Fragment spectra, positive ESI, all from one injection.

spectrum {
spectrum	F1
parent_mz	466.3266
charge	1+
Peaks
* 81.0697 5 = C6H9+
* 83.0602 16 = C4H7N2+
* 87.0439 5 = C4H7O2+
* 93.0444 7 = C5H5N2+
* 95.0604 14 = C5H7N2+
* 110.0711 100 = C5H8N3+
* 112.0867 7 = C5H10N3+
* 156.0765 17 = C6H10N3O2+
* 420.3204 8 = C24H42N3O3+ loss of CH2O2
* 466.3265 91 = precursor
}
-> Composition C25H44N3O5+; not identified further. Confidence 0.99. Eluted at 323 s.

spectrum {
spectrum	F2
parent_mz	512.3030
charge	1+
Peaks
* 81.0698 28 = C6H9+
* 124.0426 100 = C3H10NO2S+
* 197.1317 30 = C15H17+
* 243.1376 41 = C16H19O2+
* 307.2422 47
* 335.2366 67 = C24H31O+ loss of C3H15NO5S
* 353.2467 72 = C24H33O2+ loss of C3H13NO4S
* 476.2831 50 = C27H42NO4S+ loss of 2 H2O
* 494.2918 86 = C27H44NO5S+ loss of H2O
* 512.3033 59 = precursor
}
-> Composition C27H46NO6S+; not identified further. Confidence 0.95. Eluted at 324 s.

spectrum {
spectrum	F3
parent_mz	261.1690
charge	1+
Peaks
* 55.0544 100 = C4H7+
* 81.0698 26 = C6H9+ loss of C7H16O5
* 83.0489 26 = C5H7O+ loss of C8H18O4
* 83.0854 52 = C6H11+ loss of C7H14O5
* 93.0697 28 = C7H9+ loss of C6H16O5
* 111.0440 81 = C6H7O2+ loss of C7H18O3
* 115.0752 54 = C6H11O2+ loss of C7H14O3
* 129.0546 43 = C6H9O3+ loss of C7H16O2
* 143.0701 46 = C7H11O3+ loss of C6H14O2
* 161.0806 62 = C7H13O4+ loss of C6H12O
}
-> C13H25O5+; most likely C13H24O5 as [M+H]+. No structure assigned. Confidence 0.98. Eluted at 326 s.
Ranked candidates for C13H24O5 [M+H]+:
  6-O-(6-hydroxyhexyl) 1-O-methyl hexanedioate, COC(=O)CCCCC(=O)OCCCCCCO, p=0.22
  O=C(O)CCCCCC(=O)OCCCCCCO (in silico), p=0.11
  6-(7-hydroxyheptoxy)-6-oxohexanoic acid, O=C(O)CCCCC(=O)OCCCCCCCO, p=0.05
  not listed, p=0.62

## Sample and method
Organism or sample type: Mus musculus
MS platform: Q Exactive
Sample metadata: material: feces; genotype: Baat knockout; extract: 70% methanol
Title: BAAT knockout mouse metabolome
